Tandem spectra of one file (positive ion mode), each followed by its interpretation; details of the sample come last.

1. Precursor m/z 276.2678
91.0541,22 C7H7+ (C12H27N lost)
100.1119,7 C6H14N+ (C13H20 lost)
142.1589,56 C9H20N+ (C10H14 lost)
184.2057,47 C12H26N+ (C7H8 lost)
276.2681,100 C19H34N+ (precursor)
Result: Composition C19H34N+; not identified further. Class: Benzene and substituted derivatives. Estimated probability 1.00. It comes off at 3.8 min.

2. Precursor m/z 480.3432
86.0964,39 C5H12N+
104.1068,100 C5H14NO+
124.9998,29 C2H6O4P+
181.0258,19 C5H10O5P+
184.0730,34 C5H15NO4P+
240.0991,14 C8H19NO5P+
308.2943,4 C20H38NO+ (C4H13O5P lost)
480.3444,100 C24H51NO6P+ (precursor)
Result: Composition C24H51NO6P+; not identified further. Class: Glycerophospholipids. Estimated probability 1.00. It comes off at 5.2 min.

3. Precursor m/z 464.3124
81.0698,5 C6H9+
84.0808,7 C5H10N+
95.0853,5 C7H11+
98.9841,5 H4O4P+
155.0102,6 C3H8O5P+
292.2991,100 C20H38N+ (C3H9O6P lost)
310.3095,65 C20H40NO+ (C3H7O5P lost)
390.2777,10 C20H41NO4P+ (C3H6O2 lost)
446.3023,35 C23H45NO5P+ (H2O lost)
464.3134,41 C23H47NO6P+ (precursor)
Result: Ion C23H47NO6P+, likely [M+H]+ of C23H46NO6P; structure open. Estimated probability 0.96. It comes off at 5.3 min.
Candidates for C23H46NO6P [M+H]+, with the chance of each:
- 13% CCCCCC=CCC=CCCCCCCCCNCCOP(=O)(O)OCC(O)CO (in silico)
- 87% none of these

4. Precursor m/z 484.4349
85.0646,8 C5H9O+
102.0912,21 C5H12NO+
103.0751,4 C5H11O2+
123.1169,7 C9H15+
129.0909,6 C7H13O2+
283.2623,53 C18H35O2+
300.2899,7 C18H38NO2+ (C11H20O2 lost)
340.3207,87 C21H42NO2+ (C8H16O2 lost)
484.4353,100 C29H58NO4+ (precursor)
Result: Composition C29H58NO4+; not identified further. Class: Fatty Acyls. Estimated probability 0.92. It comes off at 5.8 min.

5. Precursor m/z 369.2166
105.0698,17 C8H9+
135.0440,9 C8H7O2+
177.0657,100 C9H9N2O2+ (C13H20O lost)
219.1126,50 C12H15N2O2+ (C10H14O lost)
369.2148,35 C22H29N2O3+ (precursor)
Result: Ion C22H29N2O3+, likely [M+H]+ of C22H28N2O3; structure open. Estimated probability 0.87. It comes off at 5.9 min.

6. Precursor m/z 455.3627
119.0855,5 C9H11+
130.0649,8 C9H8N+
144.0805,11 C10H10N+
168.0805,19 C12H10N+
182.0970,5 C13H12N+
188.0706,7 C11H10NO2+
211.0631,7
378.3152,14 C27H40N+ (C2H7NO2 lost)
382.3456,18 C27H44N+ (C2H3NO2 lost)
392.3315,13 C28H42N+ (CH5NO2 lost)
438.3359,100 C29H44NO2+ (NH3 lost)
455.3615,8 C29H47N2O2+ (precursor)
Result: Ion C29H47N2O2+, likely [M+H]+ of C29H46N2O2; structure open. Estimated probability 0.94. It comes off at 6.2 min.
Candidates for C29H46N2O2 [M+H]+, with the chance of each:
- 20% CCCCCCCCCCCCCCCCCC1NC(C(=O)O)Cc2c1[nH]c1ccccc21 (in silico)
- 80% none of these

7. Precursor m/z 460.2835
119.0853,8 C9H11+
164.1068,10 C10H14NO+
228.1013,5 C14H14NO2+
374.1740,4 C24H24NO3+ (C6H14 lost)
402.2050,7 C26H28NO3+ (C4H10 lost)
416.2211,31 C27H30NO3+ (C3H8 lost)
417.2292,100 C27H31NO3+•
418.2376,10 C27H32NO3+ (C3H6 lost)
444.2511,7 C29H34NO3+ (CH4 lost)
445.2604,18 C29H35NO3+•
460.2842,69 C30H38NO3+ (precursor)
Result: Formula C30H37NO3 ([M+H]+), rings plus double bonds: 13. No structure assigned. It comes off at 6.2 min.

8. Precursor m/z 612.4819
81.0699,8 C6H9+
84.0807,4 C5H10N+
102.0911,25 C5H12NO+
123.1165,21 C9H15+
145.0492,6 C6H9O4+
311.2933,49 C20H39O2+
368.3518,100 C23H46NO2+
612.4825,43 C35H66NO7+ (precursor)
Result: Best ion formula, uncertain: C35H66NO7+. Estimated probability 0.62. It comes off at 6.5 min.

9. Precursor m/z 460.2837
119.0852,17 C9H11+
388.1907,5 C25H26NO3+ (C5H12 lost)
402.2062,2 C26H28NO3+ (C4H10 lost)
403.2148,2
416.2219,6 C27H30NO3+ (C3H8 lost)
417.2304,6 C27H31NO3+•
418.2361,53 C27H32NO3+ (C3H6 lost)
432.2877,2 C29H38NO2+ (CO lost)
460.2840,100 C30H38NO3+ (precursor)
Result: Best ion formula, uncertain: C30H38NO3+. Another ion of the same compound would help confirm this. Estimated probability 0.71. It comes off at 6.6 min.

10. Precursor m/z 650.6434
252.2682,10 C17H34N+
264.2682,100 C18H34N+
282.2787,10 C18H36NO+
632.6301,5
Result: Cer 18:1;O2/24:0, C42H83NO3, [M+H]+; ceramide by its class-specific fragments. It comes off at 9.5 min.

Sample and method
Species: Homo sapiens
MS platform: Q Exactive
Material: tooth powder
Extract: methanol-water (1:1)
Method: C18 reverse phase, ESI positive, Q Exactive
Clinical group: no disease reported
Data set: phase2 1000 teeth
